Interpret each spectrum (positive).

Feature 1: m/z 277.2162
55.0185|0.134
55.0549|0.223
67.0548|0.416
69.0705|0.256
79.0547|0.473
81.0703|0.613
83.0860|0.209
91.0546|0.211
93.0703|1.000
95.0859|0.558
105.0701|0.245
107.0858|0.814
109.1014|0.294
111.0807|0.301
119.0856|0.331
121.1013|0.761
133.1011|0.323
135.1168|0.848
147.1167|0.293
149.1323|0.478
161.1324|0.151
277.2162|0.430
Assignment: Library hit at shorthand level: FA 18:3;O | C18H30O3 | [M+H-H2O]+. Elutes at 3.9 min.
Annotated peaks: m/z 55.0185 C3H3O+; m/z 55.0549 C4H7+; m/z 67.0548 C5H7+; m/z 69.0705 C5H9+; m/z 79.0547 C6H7+; m/z 81.0703 C6H9+; m/z 83.0860 C6H11+; m/z 91.0546 C7H7+; m/z 93.0703 C7H9+; m/z 95.0859 C7H11+; m/z 105.0701 C8H9+; m/z 107.0858 C8H11+; m/z 109.1014 C8H13+; m/z 111.0807 C7H11O+; m/z 119.0856 C9H11+; m/z 121.1013 C9H13+; m/z 133.1011 C10H13+; m/z 135.1168 C10H15+; m/z 147.1167 C11H15+; m/z 149.1323 C11H17+; m/z 161.1324 C12H17+; m/z 277.2162 precursor

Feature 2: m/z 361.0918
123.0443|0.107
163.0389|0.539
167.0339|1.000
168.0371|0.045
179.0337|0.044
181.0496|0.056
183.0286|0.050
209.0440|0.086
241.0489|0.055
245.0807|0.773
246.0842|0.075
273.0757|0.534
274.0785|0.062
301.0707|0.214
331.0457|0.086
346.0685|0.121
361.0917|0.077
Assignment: [M+H]+ of C18H16O8. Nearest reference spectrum 3-O-acetylpadmatin, COc1cc(O)c2c(c1)OC(c1ccc(O)c(O)c1)C(OC(C)=O)C2=O; the fit is partial, so an isomer is as likely. Elutes at 3.9 min.
Annotated peaks: m/z 123.0443 C7H7O2+; m/z 163.0389 C9H7O3+; m/z 167.0339 C8H7O4+; m/z 179.0337 C9H7O4+; m/z 181.0496 C9H9O4+; m/z 209.0440 C10H9O5+; m/z 245.0807 C14H13O4+; m/z 273.0757 C15H13O5+ loss of C3H4O3; m/z 301.0707 C16H13O6+ loss of C2H4O2; m/z 331.0457 C16H11O8+ loss of C2H6; m/z 346.0685 C17H14O8+•; m/z 361.0917 precursor

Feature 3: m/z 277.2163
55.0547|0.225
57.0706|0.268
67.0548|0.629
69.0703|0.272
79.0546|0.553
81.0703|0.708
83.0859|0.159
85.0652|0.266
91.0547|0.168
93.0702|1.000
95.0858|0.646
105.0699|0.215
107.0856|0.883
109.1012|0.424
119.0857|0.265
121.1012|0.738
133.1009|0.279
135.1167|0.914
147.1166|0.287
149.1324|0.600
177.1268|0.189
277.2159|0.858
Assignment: Lipid FA 18:3;O (C18H30O3, [M+H-H2O]+), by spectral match. Elutes at 4.1 min.
Annotated peaks: m/z 55.0547 C4H7+; m/z 57.0706 C4H9+; m/z 67.0548 C5H7+; m/z 69.0703 C5H9+; m/z 79.0546 C6H7+; m/z 81.0703 C6H9+; m/z 83.0859 C6H11+; m/z 85.0652 C5H9O+; m/z 91.0547 C7H7+; m/z 93.0702 C7H9+; m/z 95.0858 C7H11+; m/z 105.0699 C8H9+; m/z 107.0856 C8H11+; m/z 109.1012 C8H13+; m/z 119.0857 C9H11+; m/z 121.1012 C9H13+; m/z 133.1009 C10H13+; m/z 135.1167 C10H15+; m/z 147.1166 C11H15+; m/z 149.1324 C11H17+; m/z 177.1268 C12H17O+; m/z 277.2159 precursor

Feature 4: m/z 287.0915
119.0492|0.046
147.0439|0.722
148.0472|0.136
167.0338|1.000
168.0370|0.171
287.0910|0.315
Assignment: Putatively Sakuranetin (C16H14O5, [M+H]+): COc1cc(O)c2c(c1)OC(c1ccc(O)cc1)CC2=O Isomers are not excluded. Elutes at 4.1 min.
Annotated peaks: m/z 119.0492 C8H7O+; m/z 147.0439 C9H7O2+; m/z 167.0338 C8H7O4+; m/z 287.0910 precursor

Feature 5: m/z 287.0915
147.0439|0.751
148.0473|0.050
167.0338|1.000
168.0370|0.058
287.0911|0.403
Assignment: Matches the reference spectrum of Sakuranetin. Formula C16H14O5, ion [M+H]+, structure O1c2cc(OC)cc(O)c2C(=O)CC1c1ccc(O)cc1. Elutes at 4.1 min.
Annotated peaks: m/z 147.0439 C9H7O2+; m/z 167.0338 C8H7O4+; m/z 287.0911 precursor

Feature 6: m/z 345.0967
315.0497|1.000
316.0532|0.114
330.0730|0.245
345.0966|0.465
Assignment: C18H16O7, seen as [M+H]+. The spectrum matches Pachypodol, COc1cc(O)c2c(=O)c(OC)c(-c3ccc(O)c(OC)c3)oc2c1 (MSI level 2). Alternative with the same formula: Ayanin (COc1cc(O)c2c(=O)c(OC)c(-c3ccc(OC)c(O)c3)oc2c1). Elutes at 4.1 min.
Annotated peaks: m/z 315.0497 C16H11O7+ loss of C2H6; m/z 330.0730 C17H14O7+•; m/z 345.0966 precursor

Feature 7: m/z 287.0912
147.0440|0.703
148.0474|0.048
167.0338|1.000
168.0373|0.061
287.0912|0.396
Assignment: Sakuranetin, C16H14O5, [M+H]+, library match (level 2). SMILES COc1cc(O)c2c(c1)OC(c1ccc(O)cc1)CC2=O. Elutes at 4.2 min.
Annotated peaks: m/z 147.0440 C9H7O2+; m/z 167.0338 C8H7O4+; m/z 287.0912 precursor

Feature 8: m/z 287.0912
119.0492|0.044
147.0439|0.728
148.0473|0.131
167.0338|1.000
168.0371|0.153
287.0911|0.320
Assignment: Neutral formula C16H14O5 ([M+H]+); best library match Sakuranetin, SMILES COc1cc(O)c2c(c1)OC(c1ccc(O)cc1)CC2=O. Regioisomers cannot be ruled out by MS2. Elutes at 4.2 min.
Annotated peaks: m/z 119.0492 C8H7O+; m/z 147.0439 C9H7O2+; m/z 167.0338 C8H7O4+; m/z 287.0911 precursor

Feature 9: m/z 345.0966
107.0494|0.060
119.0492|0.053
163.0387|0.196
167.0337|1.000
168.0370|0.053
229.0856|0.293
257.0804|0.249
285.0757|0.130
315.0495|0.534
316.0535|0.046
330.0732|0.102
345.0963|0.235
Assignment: Unknown. Elutes at 4.2 min.

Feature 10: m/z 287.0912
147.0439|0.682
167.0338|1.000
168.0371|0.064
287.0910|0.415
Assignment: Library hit: Sakuranetin; C16H14O5; [M+H]+; COc1cc(O)c2c(c1)OC(c1ccc(O)cc1)CC2=O. Elutes at 4.2 min.
Annotated peaks: m/z 147.0439 C9H7O2+; m/z 167.0338 C8H7O4+; m/z 287.0910 precursor

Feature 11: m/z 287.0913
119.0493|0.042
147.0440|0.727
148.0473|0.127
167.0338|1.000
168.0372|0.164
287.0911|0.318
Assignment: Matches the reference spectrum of Sakuranetin. Formula C16H14O5, ion [M+H]+, structure c1cc(C2CC(=O)c3c(O)cc(OC)cc3O2)ccc1O. Elutes at 4.2 min.
Annotated peaks: m/z 119.0493 C8H7O+; m/z 147.0440 C9H7O2+; m/z 167.0338 C8H7O4+; m/z 287.0911 precursor

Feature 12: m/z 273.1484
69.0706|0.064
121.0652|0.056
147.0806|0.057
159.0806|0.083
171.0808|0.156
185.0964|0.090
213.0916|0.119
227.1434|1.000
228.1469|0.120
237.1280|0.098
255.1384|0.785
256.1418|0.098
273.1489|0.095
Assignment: Unknown. Elutes at 4.3 min.

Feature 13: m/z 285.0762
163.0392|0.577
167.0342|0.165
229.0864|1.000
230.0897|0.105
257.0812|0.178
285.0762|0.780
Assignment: Tentative: Prunetin (C16H12O5, [M+H]+), COc1cc(O)c2c(=O)c(-c3ccc(O)cc3)coc2c1, or a close isomer. Elutes at 4.3 min.
Annotated peaks: m/z 163.0392 C9H7O3+; m/z 167.0342 C8H7O4+; m/z 229.0864 C14H13O3+ loss of C2O2; m/z 257.0812 C15H13O4+ loss of CO; m/z 285.0762 precursor

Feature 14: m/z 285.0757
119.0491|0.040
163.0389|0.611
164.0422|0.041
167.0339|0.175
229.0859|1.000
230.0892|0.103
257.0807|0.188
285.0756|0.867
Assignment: Level 3: C16H12O5 | [M+H]+ | Prunetin or isomer | Oc1ccc(-c2coc3cc(OC)cc(O)c3c2=O)cc1. Elutes at 4.4 min.
Annotated peaks: m/z 163.0389 C9H7O3+; m/z 167.0339 C8H7O4+; m/z 229.0859 C14H13O3+ loss of C2O2; m/z 257.0807 C15H13O4+ loss of CO; m/z 285.0756 precursor

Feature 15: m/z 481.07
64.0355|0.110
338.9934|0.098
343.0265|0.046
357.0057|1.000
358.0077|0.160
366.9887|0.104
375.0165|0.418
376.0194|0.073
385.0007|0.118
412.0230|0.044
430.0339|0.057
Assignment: Unknown. Elutes at 4.4 min.

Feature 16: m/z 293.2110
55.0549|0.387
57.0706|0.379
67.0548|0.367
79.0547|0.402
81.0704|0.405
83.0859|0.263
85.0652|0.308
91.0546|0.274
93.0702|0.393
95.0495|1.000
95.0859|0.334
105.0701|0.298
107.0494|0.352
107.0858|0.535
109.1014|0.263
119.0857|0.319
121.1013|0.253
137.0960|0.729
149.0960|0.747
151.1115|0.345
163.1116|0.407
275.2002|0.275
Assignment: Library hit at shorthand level: FA 18:3;O2 | C18H30O4 | [M+H-H2O]+. Elutes at 4.4 min.
Annotated peaks: m/z 55.0549 C4H7+; m/z 67.0548 C5H7+; m/z 79.0547 C6H7+; m/z 81.0704 C6H9+; m/z 83.0859 C6H11+; m/z 91.0546 C7H7+; m/z 93.0702 C7H9+; m/z 95.0495 C6H7O+; m/z 95.0859 C7H11+; m/z 105.0701 C8H9+; m/z 107.0494 C7H7O+; m/z 107.0858 C8H11+; m/z 109.1014 C8H13+; m/z 119.0857 C9H11+; m/z 121.1013 C9H13+; m/z 137.0960 C9H13O+; m/z 149.0960 C10H13O+; m/z 163.1116 C11H15O+; m/z 275.2002 C18H27O2+ loss of H2O

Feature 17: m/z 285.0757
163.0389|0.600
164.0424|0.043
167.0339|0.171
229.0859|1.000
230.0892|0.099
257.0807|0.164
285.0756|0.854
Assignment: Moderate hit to Prunetin, COc1cc(O)c2c(=O)c(-c3ccc(O)cc3)coc2c1; C16H12O5 as [M+H]+. The formula is firmer than the structure. Elutes at 4.4 min.
Annotated peaks: m/z 163.0389 C9H7O3+; m/z 167.0339 C8H7O4+; m/z 229.0859 C14H13O3+ loss of C2O2; m/z 257.0807 C15H13O4+ loss of CO; m/z 285.0756 precursor

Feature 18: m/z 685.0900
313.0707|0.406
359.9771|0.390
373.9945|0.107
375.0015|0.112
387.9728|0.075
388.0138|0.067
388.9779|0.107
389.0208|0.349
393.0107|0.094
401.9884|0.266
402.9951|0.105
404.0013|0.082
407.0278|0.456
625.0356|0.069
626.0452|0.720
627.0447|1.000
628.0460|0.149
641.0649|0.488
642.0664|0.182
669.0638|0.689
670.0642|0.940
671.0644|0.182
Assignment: No confident match or formula. Elutes at 4.4 min.

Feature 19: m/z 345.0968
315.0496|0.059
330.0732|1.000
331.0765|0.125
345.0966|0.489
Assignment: C18H16O7, [M+H]+: Penduletin or an isomer (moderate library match). COc1cc2oc(-c3ccc(O)cc3)c(OC)c(=O)c2c(O)c1OC The isomer Ayanin (COc1cc(O)c2c(=O)c(OC)c(-c3ccc(OC)c(O)c3)oc2c1) fits about as well. Elutes at 4.5 min.
Annotated peaks: m/z 315.0496 C16H11O7+ loss of C2H6; m/z 330.0732 C17H14O7+•; m/z 345.0966 precursor

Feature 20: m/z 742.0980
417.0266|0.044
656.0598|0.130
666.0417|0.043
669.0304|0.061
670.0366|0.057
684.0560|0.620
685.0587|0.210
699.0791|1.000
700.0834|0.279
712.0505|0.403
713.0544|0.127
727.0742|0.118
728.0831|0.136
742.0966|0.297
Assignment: Unknown. Elutes at 4.5 min.

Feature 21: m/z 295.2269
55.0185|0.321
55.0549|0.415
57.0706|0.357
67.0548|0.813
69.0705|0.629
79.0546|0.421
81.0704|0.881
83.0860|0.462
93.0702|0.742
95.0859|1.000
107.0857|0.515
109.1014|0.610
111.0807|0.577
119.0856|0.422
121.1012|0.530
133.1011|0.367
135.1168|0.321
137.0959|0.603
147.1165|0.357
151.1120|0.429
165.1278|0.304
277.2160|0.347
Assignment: Lipid FA 18:3;O (C18H30O3, [M+H]+), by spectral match. Elutes at 4.6 min.
Annotated peaks: m/z 55.0549 C4H7+; m/z 57.0706 C4H9+; m/z 67.0548 C5H7+; m/z 69.0705 C5H9+; m/z 79.0546 C6H7+; m/z 81.0704 C6H9+; m/z 83.0860 C6H11+; m/z 93.0702 C7H9+; m/z 95.0859 C7H11+; m/z 107.0857 C8H11+; m/z 109.1014 C8H13+; m/z 119.0856 C9H11+; m/z 121.1012 C9H13+; m/z 133.1011 C10H13+; m/z 135.1168 C10H15+; m/z 137.0959 C9H13O+; m/z 147.1165 C11H15+; m/z 151.1120 C10H15O+; m/z 165.1278 C11H17O+; m/z 277.2160 C18H29O2+ loss of H2O

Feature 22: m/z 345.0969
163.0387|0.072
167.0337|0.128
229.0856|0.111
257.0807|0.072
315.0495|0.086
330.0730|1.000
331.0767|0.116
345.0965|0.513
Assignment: [M+H]+ of C18H16O7. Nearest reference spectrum Penduletin, COc1cc2oc(-c3ccc(O)cc3)c(OC)c(=O)c2c(O)c1OC; the fit is partial, so an isomer is as likely. The spectrum does not separate it from Ayanin (COc1cc(O)c2c(=O)c(OC)c(-c3ccc(OC)c(O)c3)oc2c1). Elutes at 4.6 min.
Annotated peaks: m/z 167.0337 C8H7O4+; m/z 315.0495 C16H11O7+ loss of C2H6; m/z 330.0730 C17H14O7+•; m/z 345.0965 precursor

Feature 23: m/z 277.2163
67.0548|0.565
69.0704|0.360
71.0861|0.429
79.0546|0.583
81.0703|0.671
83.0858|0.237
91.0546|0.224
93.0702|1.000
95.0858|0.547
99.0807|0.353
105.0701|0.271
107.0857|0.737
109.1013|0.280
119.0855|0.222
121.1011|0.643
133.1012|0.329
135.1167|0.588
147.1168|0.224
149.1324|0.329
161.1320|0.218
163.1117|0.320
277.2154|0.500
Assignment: [M+H]+ of FA 18:4, C18H28O2; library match, given at the level the spectrum supports. Possibly an in-source product of scan 21. Elutes at 4.6 min.
Annotated peaks: m/z 67.0548 C5H7+; m/z 69.0704 C5H9+; m/z 71.0861 C5H11+; m/z 79.0546 C6H7+; m/z 81.0703 C6H9+; m/z 83.0858 C6H11+; m/z 91.0546 C7H7+; m/z 93.0702 C7H9+; m/z 95.0858 C7H11+; m/z 99.0807 C6H11O+; m/z 105.0701 C8H9+; m/z 107.0857 C8H11+; m/z 109.1013 C8H13+; m/z 119.0855 C9H11+; m/z 121.1011 C9H13+; m/z 133.1012 C10H13+; m/z 135.1167 C10H15+; m/z 147.1168 C11H15+; m/z 149.1324 C11H17+; m/z 161.1320 C12H17+; m/z 163.1117 C11H15O+; m/z 277.2154 precursor

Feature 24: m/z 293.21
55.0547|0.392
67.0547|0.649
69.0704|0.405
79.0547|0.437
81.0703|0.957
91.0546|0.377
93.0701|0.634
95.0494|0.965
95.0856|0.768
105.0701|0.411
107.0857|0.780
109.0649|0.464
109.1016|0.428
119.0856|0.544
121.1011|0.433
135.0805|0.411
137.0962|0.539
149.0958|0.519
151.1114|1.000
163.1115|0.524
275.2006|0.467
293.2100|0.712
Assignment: Lipid FA 18:3;O2 (C18H30O4, [M+H-H2O]+), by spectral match. Elutes at 4.6 min.
Annotated peaks: m/z 55.0547 C4H7+; m/z 67.0547 C5H7+; m/z 69.0704 C5H9+; m/z 79.0547 C6H7+; m/z 81.0703 C6H9+; m/z 91.0546 C7H7+; m/z 93.0701 C7H9+; m/z 95.0494 C6H7O+; m/z 95.0856 C7H11+; m/z 105.0701 C8H9+; m/z 107.0857 C8H11+; m/z 109.0649 C7H9O+; m/z 109.1016 C8H13+; m/z 119.0856 C9H11+; m/z 121.1011 C9H13+; m/z 135.0805 C9H11O+; m/z 137.0962 C9H13O+; m/z 149.0958 C10H13O+; m/z 151.1114 C10H15O+; m/z 163.1115 C11H15O+; m/z 275.2006 C18H27O2+ loss of H2O; m/z 293.2100 precursor

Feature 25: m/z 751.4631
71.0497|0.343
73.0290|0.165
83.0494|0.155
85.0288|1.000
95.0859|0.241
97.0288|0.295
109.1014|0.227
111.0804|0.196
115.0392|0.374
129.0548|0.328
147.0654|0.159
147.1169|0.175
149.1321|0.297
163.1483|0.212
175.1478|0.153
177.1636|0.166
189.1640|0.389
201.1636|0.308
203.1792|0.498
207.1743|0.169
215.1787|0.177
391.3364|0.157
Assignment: Formula C41H66O12, ion [M+H]+. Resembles alpha-Hederin (CC1OC(OC2C(OC3CCC4(C)C(CCC5(C)C4CC=C4C6CC(C)(C)CCC6(C(=O)O)CCC45C)C3(C)CO)OCC(O)C2O)C(O)C(O)C1O) but not peak for peak; possibly an isomer. Elutes at 4.7 min.
Annotated peaks: m/z 71.0497 C4H7O+; m/z 83.0494 C5H7O+; m/z 85.0288 C4H5O2+; m/z 95.0859 C7H11+; m/z 97.0288 C5H5O2+; m/z 109.1014 C8H13+; m/z 111.0804 C7H11O+; m/z 115.0392 C5H7O3+; m/z 129.0548 C6H9O3+; m/z 147.0654 C6H11O4+; m/z 147.1169 C11H15+; m/z 149.1321 C11H17+; m/z 163.1483 C12H19+; m/z 175.1478 C13H19+; m/z 177.1636 C13H21+; m/z 189.1640 C14H21+; m/z 201.1636 C15H21+; m/z 203.1792 C15H23+; m/z 207.1743 C14H23O+

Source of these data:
Organism: Euphorbiaceae
Acquired on: Q-Exactive Plus
Preparation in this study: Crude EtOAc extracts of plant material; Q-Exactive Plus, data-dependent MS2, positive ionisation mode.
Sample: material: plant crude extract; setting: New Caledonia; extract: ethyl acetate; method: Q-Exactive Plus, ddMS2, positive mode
Dataset: New Caledonian Euphorbiaceae part1
